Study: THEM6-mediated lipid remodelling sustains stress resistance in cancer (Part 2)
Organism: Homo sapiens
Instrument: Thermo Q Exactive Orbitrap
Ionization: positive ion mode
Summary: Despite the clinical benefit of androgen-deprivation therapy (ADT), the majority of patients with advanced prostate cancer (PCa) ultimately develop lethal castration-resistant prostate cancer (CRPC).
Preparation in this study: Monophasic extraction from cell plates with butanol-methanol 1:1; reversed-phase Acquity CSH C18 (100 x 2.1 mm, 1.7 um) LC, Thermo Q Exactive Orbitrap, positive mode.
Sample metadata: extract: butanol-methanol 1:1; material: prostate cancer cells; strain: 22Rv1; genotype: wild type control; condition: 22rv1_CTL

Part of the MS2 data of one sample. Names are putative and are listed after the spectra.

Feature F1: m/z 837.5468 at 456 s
(67.0544, 1.2) (69.0700, 2.7) (71.0856, 6.4) [C5H11+] (81.0700, 6.3) [C6H9+] (83.0855, 6.1) [C6H11+] (85.1015, 4.7) [C6H13+] (91.0543, 2.1) (93.0702, 1.4)
(95.0856, 9.0) [C7H11+] (97.1013, 5.9) [C7H13+] (105.0702, 1.5) (109.1014, 6.5) [C8H13+] (111.1174, 2.1) (117.0704, 1.4) (121.1013, 2.7) (123.1171, 2.1)
(135.1166, 1.9) (137.1328, 2.4) (184.0744, 1.6) (202.9673, 1.1) (237.2217, 2.4) (239.2377, 2.0) (265.2531, 1.8) (341.3036, 2.5)
(385.8108, 1.2) (514.6990, 1.2) (577.5195, 100.0) [C37H69O4+] (578.5200, 2.3) (651.5316, 4.3) [C36H76O7P+] (652.5377, 49.4) (790.1928, 1.5)
Feature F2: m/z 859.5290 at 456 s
(207.9982, 3.0) (265.0089, 1.8) (283.0190, 100.0) [C6H13NaO9P+] (577.5194, 16.9) (599.4983, 5.3) (652.5261, 1.1) (859.5319, 8.1) [precursor]
Feature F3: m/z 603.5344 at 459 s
(55.0546, 3.9) [C4H7+] (57.0703, 4.7) [C4H9+] (67.0545, 12.0) [C5H7+] (69.0701, 14.4) [C5H9+] (71.0857, 2.8) [C5H11+] (79.0544, 2.1) [C6H7+] (81.0700, 18.9) [C6H9+] (83.0856, 17.3) [C6H11+]
(85.0650, 1.4) [C5H9O+] (85.1014, 2.6) [C6H13+] (93.0699, 3.1) [C7H9+] (95.0856, 23.5) [C7H11+] (97.1013, 15.9) [C7H13+] (99.0806, 1.4) [C6H11O+] (101.0962, 0.7) (107.0854, 3.8) [C8H11+]
(109.1013, 15.9) [C8H13+] (111.0806, 0.7) (111.1170, 7.6) [C8H15+] (113.0963, 2.3) [C7H13O+] (121.1012, 12.3) [C9H13+] (123.1169, 5.2) [C9H15+] (125.1326, 1.5) [C9H17+] (135.1169, 13.0) [C10H15+]
(137.1324, 2.8) [C10H17+] (139.1121, 0.6) (149.1325, 6.5) [C11H17+] (151.1482, 3.3) [C11H19+] (153.1278, 2.4) [C10H17O+] (163.1481, 2.8) [C12H19+] (165.1636, 2.6) [C12H21+] (177.1649, 1.5)
(191.1800, 1.5) [C14H23+] (247.2419, 6.1) [C18H31+] (265.2528, 21.9) [C18H33O+] (603.5350, 100.0) [precursor]
Feature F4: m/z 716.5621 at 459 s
(59.0493, 2.1) (70.8958, 1.8) (175.9258, 1.8) (184.0734, 100.0) [C5H15NO4P+] (236.2639, 2.1) (252.2685, 8.0) [C17H34N+] (264.2686, 64.3) [C18H34N+] (272.2579, 3.6)
(282.2793, 6.4) [C18H36NO+] (506.4915, 7.5) [C33H64NO2+] (518.4948, 25.7) [C34H64NO2+] (520.5055, 2.9) (536.5037, 12.0) [C34H66NO3+] (618.9005, 1.8)
Feature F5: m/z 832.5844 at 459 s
(86.0964, 2.1) (124.9998, 1.1) (184.0734, 100.0) [C5H15NO4P+] (832.5870, 2.1) [precursor]
Feature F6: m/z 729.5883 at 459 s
(86.0965, 2.9) (146.9818, 4.0) (184.0734, 100.0) [C5H15NO4P+] (524.4735, 1.3) (546.4601, 2.0) (670.4467, 2.1)
Feature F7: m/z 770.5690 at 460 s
(86.0964, 1.2) (167.1789, 1.0) (184.0734, 100.0) [C5H15NO4P+] (770.5720, 1.1) [precursor]
Feature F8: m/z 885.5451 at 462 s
(172.1184, 1.6) (180.0764, 1.6) (265.0105, 2.3) (283.0189, 100.0) [C6H13NaO9P+] (334.7114, 1.7) (603.5343, 13.4) (620.8026, 1.9) (625.5135, 6.5)
(826.4533, 2.3) (885.5375, 7.8) [precursor]
Feature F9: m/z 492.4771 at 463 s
(102.1280, 4.3) [C6H16N+] (224.2380, 3.5) (236.2374, 55.1) [C16H30N+] (252.2690, 3.9) (254.2471, 4.3) [C16H32NO+] (264.2687, 100.0) [C18H34N+] (282.2798, 12.7) [C18H36NO+] (408.9084, 2.2)
(443.8185, 1.8) (492.4789, 7.7) [precursor]
Feature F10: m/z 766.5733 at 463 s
(86.0965, 2.5) (135.1095, 1.4) (156.8044, 1.6) (184.0734, 100.0) [C5H15NO4P+] (238.9210, 1.5)
Feature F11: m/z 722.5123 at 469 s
(67.0544, 8.2) [C5H7+] (81.0699, 7.4) [C6H9+] (91.0544, 7.8) [C7H7+] (93.0702, 8.4) [C7H9+] (95.0859, 3.8) (105.0700, 4.0) (107.0849, 5.1) [C8H11+] (108.0811, 4.0) [C7H10N+]
(109.9082, 3.7) (117.0700, 5.4) [C9H9+] (119.0852, 3.6) (121.1010, 7.6) [C9H13+] (129.0548, 15.5) [C6H9O3+] (131.0856, 8.9) [C10H11+] (133.1011, 5.6) [C10H13+] (135.1164, 6.2) [C10H15+]
(145.1009, 4.6) [C11H13+] (147.1167, 4.6) [C11H15+] (173.1324, 5.5) [C13H17+] (201.1641, 4.3) [C15H21+] (266.2832, 4.3) [C18H36N+] (279.2679, 7.8) [C19H35O+] (295.6880, 4.9) (348.6888, 4.6)
(359.2582, 100.0) [C23H35O3+] (364.2618, 44.0) [C18H39NO4P+] (439.0941, 4.7) (513.1862, 3.9) (720.3662, 5.0)
Feature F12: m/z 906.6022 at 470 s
(84.0880, 10.2) (213.2107, 14.6) (232.2386, 13.9) (258.8928, 12.3) (311.3002, 11.9) (518.8983, 11.6) (527.3066, 12.1) (537.0950, 14.0)
(629.5474, 100.0) (679.5618, 11.6) [C38H80O7P+] (786.9658, 12.3)
Feature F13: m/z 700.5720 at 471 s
(252.2692, 3.4) (264.2405, 3.2) (264.2687, 100.0) [C18H34N+] (282.2805, 11.1) [C18H36NO+] (484.7132, 2.3) (502.4975, 11.2) [C34H64NO+] (504.5098, 3.5) (520.5112, 17.7) [C34H66NO2+]
(535.8281, 2.5) (682.5568, 3.8)
Feature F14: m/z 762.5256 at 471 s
(57.0702, 1.6) (69.0701, 1.6) (71.0856, 3.1) (81.0700, 3.4) (83.0855, 3.4) (85.1012, 1.4) (86.0966, 1.4) (87.0999, 1.0)
(95.0856, 4.5) [C7H11+] (97.1013, 4.2) [C7H13+] (109.1015, 2.0) (111.1166, 1.6) (121.1014, 1.6) (123.1169, 1.6) (135.1169, 3.1) (137.1328, 1.5)
(184.0734, 69.9) (185.0771, 27.8) (186.0781, 27.7) (187.0815, 5.9) (237.2215, 5.5) [C16H29O+] (267.2692, 2.1) (311.2586, 2.0) (324.2549, 3.4)
(341.3054, 2.0) (577.5195, 100.0) [C37H69O4+] (578.5278, 2.9)
Feature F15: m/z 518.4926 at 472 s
(250.2526, 11.1) [C17H32N+] (256.2630, 1.1) (262.2530, 100.0) [C18H32N+] (264.2702, 1.1) (280.2633, 17.1) [C18H34NO+] (488.4815, 1.6) (500.4830, 3.1) (518.4952, 6.1) [precursor]
Feature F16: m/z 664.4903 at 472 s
(81.9728, 4.0) (86.9003, 4.1) (100.9218, 4.1) (186.1329, 4.5) (188.0648, 4.6) (406.8334, 5.2) (523.4706, 100.0) [C33H63O4+]
Feature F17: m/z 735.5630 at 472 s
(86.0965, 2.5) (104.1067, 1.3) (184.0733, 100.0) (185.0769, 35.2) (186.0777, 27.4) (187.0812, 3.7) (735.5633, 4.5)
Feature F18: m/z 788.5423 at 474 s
(69.0701, 2.8) (81.0698, 4.2) [C6H9+] (83.0854, 3.0) (88.0394, 1.1) (88.1123, 1.6) (95.0856, 5.7) [C7H11+] (97.1012, 3.2) (109.1013, 3.5)
(111.1171, 1.2) (121.1013, 4.2) [C9H13+] (135.1168, 3.8) (149.1326, 3.1) (165.1640, 1.0) (247.2422, 3.3) (265.2526, 11.7) [C18H33O+] (339.2878, 5.3)
(352.2845, 3.2) (603.5345, 100.0) [C39H71O4+] (604.5355, 3.0)

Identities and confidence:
F1 (837.5468): Ion C43H82O13P+, likely [M+H]+ of C43H81O13P; structure open.
F2 (859.5290): Ion C43H81NaO13P+, likely [M+Na]+ of C43H81O13P; structure open.
F3 (603.5344): Ion formula C39H71O4+; adduct and structure open. Class: Glycerolipids.
F4 (716.5621): [M+H]+ of PC O-32:2, C40H78NO7P (rule-based lipid annotation).
F5 (832.5844): Ion C48H83NO8P+, likely [M+H]+ of C48H82NO8P; structure open.
F6 (729.5883): Lipid SM 36:2;O2 (C41H81N2O6P, [M+H]+); chains and positions are not fixed.
F7 (770.5690): Ion C43H81NO8P+, likely [M+H]+ of C43H80NO8P; structure open.
F8 (885.5451): Ion C45H83NaO13P+, likely [M+Na]+ of C45H83O13P; structure open.
F9 (492.4771): ceramide; Cer 32:1;O2; C32H63NO3; [M+H-H2O]+.
F10 (766.5733): ether phosphatidylcholine; PC O-36:5; C44H80NO7P; [M+H]+.
F11 (722.5123): Ion formula C41H73NO7P+; adduct and structure open.
F12 (906.6022): Level 3: PI 38:3 | C47H85O13P | [M+NH4]+.
F13 (700.5720): Level 3: HexCer 18:1;O2/16:0 | C40H77NO8 | [M+H]+.
F14 (762.5256): PS 34:1, C40H76NO10P, [M+H]+; phosphatidylserine by its class-specific fragments.
F15 (518.4926): Ion formula C34H64NO2+; adduct and structure open.
F16 (664.4903): [M+H]+ of PE 30:0, C35H70NO8P (rule-based lipid annotation).
F17 (735.5630): Unassigned.
F18 (788.5423): [M+H]+ of PS 36:2, C42H78NO10P (rule-based lipid annotation).
